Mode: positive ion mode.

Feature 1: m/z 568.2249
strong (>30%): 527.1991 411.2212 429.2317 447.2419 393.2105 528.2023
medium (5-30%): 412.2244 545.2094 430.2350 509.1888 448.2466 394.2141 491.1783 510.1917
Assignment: Unknown. Observed at 3.7 min.

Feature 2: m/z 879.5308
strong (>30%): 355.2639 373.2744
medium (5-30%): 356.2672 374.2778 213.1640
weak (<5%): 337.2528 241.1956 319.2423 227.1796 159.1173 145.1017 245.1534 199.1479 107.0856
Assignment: Not annotated. Observed at 3.7 min.

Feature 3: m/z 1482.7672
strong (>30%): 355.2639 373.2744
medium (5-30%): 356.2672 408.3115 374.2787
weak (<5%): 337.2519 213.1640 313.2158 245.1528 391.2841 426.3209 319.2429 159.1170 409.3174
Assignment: Not annotated. Observed at 3.7 min.

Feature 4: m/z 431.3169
strong (>30%): 413.3057 [C27H41O3+] 414.3087
medium (5-30%): 159.1171 [C12H15+] 355.2635 [C24H35O2+] 95.0858 [C7H11+] 147.1171 [C11H15+] 145.1013 [C11H13+] 81.0702 [C6H9+] 161.1328 [C12H17+] 213.1640 [C16H21+] 107.0858 [C8H11+] 119.0858 [C9H11+] 227.1798 [C17H23+] 241.1956 [C18H25+]
Assignment: [M+H-2H2O]+ of C27H46O6: CC(CCCC(CO)C(=O)O)C1CCC2C3C(O)CC4CC(O)CCC4(C)C3CC(O)C12C, or an isomer much like it. Confidence 0.91. Observed at 3.9 min.
Possible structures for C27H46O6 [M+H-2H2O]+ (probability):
  CC(CCCC(CO)C(=O)O)C1CCC2C3C(O)CC4CC(O)CCC4(C)C3CC(O)C12C (0.32)
  CC(CCC(O)C(C)C(=O)O)C1CCC2C3C(O)CC4CC(O)CCC4(C)C3CC(O)C12C (0.07)
  CC(CC(O)CC(C)C1CCC2C3C(O)CC4CC(O)CCC4(C)C3CC(O)C12C)C(=O)O (0.04)
  not listed (0.57)

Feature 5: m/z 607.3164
strong (>30%): 180.1022 [C10H14NO2+] 166.0865 [C9H12NO2+] 303.1701 [C17H23N2O3+]
medium (5-30%): 305.1493 [C16H21N2O4+] 148.0758 [C9H10NO+] 291.1703 [C16H23N2O3+] 287.1393 [C16H19N2O3+] 187.1079 [C8H15N2O3+] 70.0656 [C4H8N+] 124.0758 [C7H10NO+] 181.1060 167.0903 304.1737 86.0966 [C5H12N+]
Assignment: Composition C33H43N4O7+; not identified further. Likely class: Tetrapyrroles and derivatives. Confidence 0.96. Observed at 3.9 min.

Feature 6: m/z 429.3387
strong (>30%): 205.1590 [C14H21O+] 95.0856 [C7H11+] 173.1328 [C13H17+] 161.1329 [C12H17+] 107.0857 [C8H11+] 147.1172 [C11H15+] 121.1015 [C9H13+] 133.1013 [C10H13+] 163.1484 [C12H19+] 149.1327 [C11H17+] 81.0701 [C6H9+] 175.1484 [C13H19+] 109.1013 [C8H13+] 119.0858 [C9H11+]
Assignment: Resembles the [M+H-H2O]+ spectrum of Lithocholic acid (CC(CCC(=O)O)C1CCC2C3CCC4CC(O)CCC4(C)C3CCC12C, m/z 359.2945); the precursor differs by +C4H6O. Ion formula C28H45O3+. The link is tentative. Observed at 4.1 min.

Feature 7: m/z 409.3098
strong (>30%): 355.2638 [C24H35O2+] 159.1172 [C12H15+] 161.1328 [C12H17+] 173.1327 [C13H17+] 95.0857 [C7H11+] 121.1013 [C9H13+] 145.1014 [C11H13+] 409.3105 [C28H41O2+ (precursor)]
medium (5-30%): 147.1170 [C11H15+] 133.1013 [C10H13+] 81.0702 [C6H9+] 109.1014 [C8H13+] 119.0857 [C9H11+] 175.1484 [C13H19+]
Assignment: Tentative composition C28H41O2+. Another ion of the same compound would help confirm this. Confidence 0.84. Observed at 4.2 min.

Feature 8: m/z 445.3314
strong (>30%): 97.0650 [C6H9O+] 427.3214 [C28H43O3+] 159.1172 [C12H15+] 369.2795 [C25H37O2+] 173.1328 [C13H17+] 161.1328 [C12H17+] 199.1484 [C15H19+] 119.0857 [C9H11+]
medium (5-30%): 95.0857 [C7H11+] 121.1014 [C9H13+] 175.1485 [C13H19+] 428.3251 147.1171 [C11H15+] 163.1484 [C12H19+]
Assignment: Likely formula C28H44O4 ([M+H]+, ion C28H45O4+). Confidence 0.75. Observed at 4.2 min.

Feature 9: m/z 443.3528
strong (>30%): 95.0857 [C7H11+] 175.1483 [C13H19+] 205.1593 [C14H21O+] 109.1014 [C8H13+] 107.0857 [C8H11+] 187.1485 [C14H19+] 133.1015 [C10H13+] 161.1329 [C12H17+] 147.1170 [C11H15+] 119.0857 [C9H11+] 121.1012 [C9H13+] 81.0701 [C6H9+] 145.1014 [C11H13+] 159.1173 [C12H15+]
Assignment: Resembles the [M+H]+ spectrum of a known compound (C=C(C)C1CCC2(C(=O)O)CCC3(C)C(CCC4C5(C)CCC(=O)C(C)(C)C5C(O)CC43C)C12, m/z 471.3469); the precursor differs by -CO. So [M+H]+ of C29H46O3. Treat the relationship as a lead only. Observed at 4.4 min.

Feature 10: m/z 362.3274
strong (>30%): 57.0704 [C4H9+] 83.0857 [C6H11+] 81.0702 [C6H9+] 281.1435 95.0858 [C7H11+] 109.1014 [C8H13+] 67.0546 [C5H7+] 149.0238 97.1011 [C7H13+] 125.0965 [C8H13O+] 72.0811 93.0701 [C7H9+]
medium (5-30%): 147.1171 [C11H15+] 135.1170 [C10H15+]
Assignment: Composition C20H44NO4+; not identified further. Confidence 0.91. Observed at 4.5 min.

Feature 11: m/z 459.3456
strong (>30%): 97.0651 159.1172 [C12H15+] 95.0857 [C7H11+] 173.1329 [C13H17+] 175.1482 [C13H19+] 119.0857 [C9H11+] 441.3382 [C29H45O3+] 133.1013 [C10H13+] 107.0857 [C8H11+] 121.1013 [C9H13+] 161.1329 [C12H17+] 109.1014 [C8H13+] 81.0702 [C6H9+] 149.0963
Assignment: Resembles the [M+H]+ spectrum of ilexgeninA (CC1CCC2(C(=O)O)CCC3(C)C(=CCC4C5(C)CCC(O)C(C)(C(=O)O)C5CCC43C)C2C1(C)O, m/z 503.3367); the precursor differs by -CO2. Formula C29H46O4, [M+H]+. Treat the relationship as a lead only. Observed at 4.5 min.

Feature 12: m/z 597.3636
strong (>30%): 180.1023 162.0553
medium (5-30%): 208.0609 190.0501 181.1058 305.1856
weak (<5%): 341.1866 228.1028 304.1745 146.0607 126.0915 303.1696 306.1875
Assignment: Unassigned. Observed at 4.5 min.

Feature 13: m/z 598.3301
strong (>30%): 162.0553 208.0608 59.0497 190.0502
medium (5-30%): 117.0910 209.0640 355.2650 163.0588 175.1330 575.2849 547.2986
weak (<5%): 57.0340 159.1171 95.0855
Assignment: Unassigned. Observed at 4.6 min.

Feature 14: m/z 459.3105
strong (>30%): 163.1485 [C12H19+]
medium (5-30%): 175.1485 [C13H19+] 95.0857 [C7H11+] 164.1519 109.1014 [C8H13+] 107.0859 [C8H11+] 81.0702 [C6H9+] 121.1014 [C9H13+] 119.0856 [C9H11+] 149.1327 [C11H17+] 161.1324 [C12H17+] 135.1169 [C10H15+] 133.1012 [C10H13+] 159.1178 [C12H15+]
Assignment: Composition C28H43O5+; not identified further. Confidence 0.99. Observed at 4.6 min.

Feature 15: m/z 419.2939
strong (>30%): 419.2932 [C29H39O2+ (precursor)] 187.1485 [C14H19+] 173.1329 [C13H17+] 199.1487 [C15H19+] 185.1328 [C14H17+] 145.1017 [C11H13+] 119.0856 [C9H11+] 95.0858 [C7H11+] 109.1016 [C8H13+]
medium (5-30%): 133.1015 [C10H13+] 121.1012 [C9H13+] 161.1331 [C12H17+] 183.1176 [C14H15+] 81.0701 [C6H9+]
Assignment: Composition C29H39O2+; not identified further. Confidence 0.91. Observed at 4.7 min.

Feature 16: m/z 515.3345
strong (>30%): 149.0964 [C10H13O+] 515.3360 [C31H47O6+ (precursor)] 187.1484 [C14H19+] 173.1328 [C13H17+]
medium (5-30%): 185.1328 [C14H17+] 95.0857 [C7H11+] 135.1169 [C10H15+] 145.1014 [C11H13+] 159.1174 [C12H15+] 161.1329 [C12H17+] 119.0858 [C9H11+] 175.1484 [C13H19+] 107.0857 [C8H11+] 233.1536 [C15H21O2+]
Assignment: Likely formula C31H46O6 ([M+H]+, ion C31H47O6+). Confidence 0.81. Observed at 4.8 min.

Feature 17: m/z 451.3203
strong (>30%): 109.1014 [C8H13+] 189.1641 [C14H21+] 451.3219 [C30H43O3+ (precursor)] 201.1640 [C15H21+] 95.0857 [C7H11+] 159.1172 [C12H15+] 173.1328 [C13H17+] 215.1798 [C16H23+] 133.1014 [C10H13+] 121.1013 [C9H13+] 119.0857 [C9H11+] 161.1329 [C12H17+] 107.0857 [C8H11+] 145.1014 [C11H13+]
Assignment: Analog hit: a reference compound | CC(=CCCC(C)C1CCC2(C)C3=CCC4C(C)(C)C(=O)CCC4(C)C3CCC12C)C(=O)O | [M+H]+ | delta -4.0313 | -H4. Ion C30H43O3+, neutral C30H42O3. Likely change: four fewer hydrogens (two more double bonds or rings). The scaffold is a hypothesis. Observed at 4.9 min.

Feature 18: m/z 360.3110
strong (>30%): 279.2318 [C18H31O2+] 297.2422 [C18H33O3+]
medium (5-30%): 99.0806 [C6H11O+] 280.2353 81.0702 [C6H9+] 298.2455 163.0757 261.2212 [C18H29O+] 147.1173 [C11H15+] 95.0858 [C7H11+] 71.0859 [C5H11+] 243.2116 [C18H27+] 165.1275 [C11H17O+] 109.1014 [C8H13+]
Assignment: Likely formula C20H38O4 ([M+NH4]+, ion C20H42NO4+). Likely class: Fatty Acyls. Confidence 0.90. Observed at 4.9 min.

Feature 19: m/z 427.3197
strong (>30%): 133.1013 [C10H13+] 95.0857 [C7H11+] 205.1591 [C14H21O+] 159.1171 [C12H15+] 107.0857 [C8H11+] 81.0701 [C6H9+] 161.1328 [C12H17+] 119.0857 [C9H11+] 163.1483 [C12H19+] 175.1483 [C13H19+] 187.1483 [C14H19+] 145.1014 [C11H13+] 121.1013 [C9H13+] 173.1327 [C13H17+]
Assignment: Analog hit: Asiatic Acid | CC1CCC2(C(=O)O)CCC3(C)C(=CCC4C5(C)CC(O)C(O)C(C)(CO)C5CCC43C)C2C1C | [M+H-H2O]+ | delta -44.0262 | -C2H4O. That gives C28H43O3+. The scaffold is a hypothesis. Observed at 4.9 min.

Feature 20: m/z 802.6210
strong (>30%): 413.2668 [C26H37O4+] 357.2793 [C24H37O2+]
medium (5-30%): 358.2828 356.2672 355.2639 [C24H35O2+] 374.2777 373.2739 [C24H37O3+] 409.3148 [C21H45O7+] 339.2682 [C24H35O+]
weak (<5%): 408.3121 [C24H42NO4+] 375.2883 [C24H39O3+] 337.2530 338.2552 410.3232
Assignment: Composition C48H84NO8+; not identified further. Another ion of the same compound would help confirm this. Confidence 0.96. Observed at 5.0 min.

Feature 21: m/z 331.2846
strong (>30%): 149.0600 97.1014 [C7H13+] 83.0858 [C6H11+] 69.0703 [C5H9+] 263.2372 [C18H31O+] 95.0857 [C7H11+] 81.0702 [C6H9+] 245.2267 [C18H29+] 109.1014 [C8H13+] 111.1170 [C8H15+] 121.1014 [C9H13+] 149.1328 [C11H17+] 135.1170 [C10H15+] 281.2473 [C18H33O2+]
Assignment: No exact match. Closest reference: Nephromopsic acid, CCCCCCCCCCCCCC1OC(=O)C(C)C1C(=O)O ([M+CH3OH+H]+ 359.2792), shifted by -27.9949 (-CO). Likely C18H34O3, observed as [M+CH3OH+H]+. The scaffold is a hypothesis. Observed at 5.1 min.

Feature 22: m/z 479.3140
strong (>30%): 479.3172 [C29H44NaO4+ (precursor)]
medium (5-30%): 149.1328 [C11H17+] 151.0757 [C9H11O2+] 95.0858 [C7H11+] 421.3470 439.3593 165.0912 [C10H13O2+] 109.1016 [C8H13+] 81.0701 [C6H9+] 219.1756 [C15H23O+] 133.1017 [C10H13+] 121.1018 [C9H13+] 159.1173 [C12H15+] 161.1326 [C12H17+]
Assignment: Composition C29H44NaO4+; not identified further. Another ion of the same compound would help confirm this. Confidence 0.98. Observed at 5.1 min.

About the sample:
Source: Mus musculus
Instrument: Q Exactive
Study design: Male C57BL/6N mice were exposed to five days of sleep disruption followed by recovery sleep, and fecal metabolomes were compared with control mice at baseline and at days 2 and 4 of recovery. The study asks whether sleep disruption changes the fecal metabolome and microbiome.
Method: C18 UHPLC, Q Exactive, positive mode
Strain: C57BL/6N
Material: feces
Project: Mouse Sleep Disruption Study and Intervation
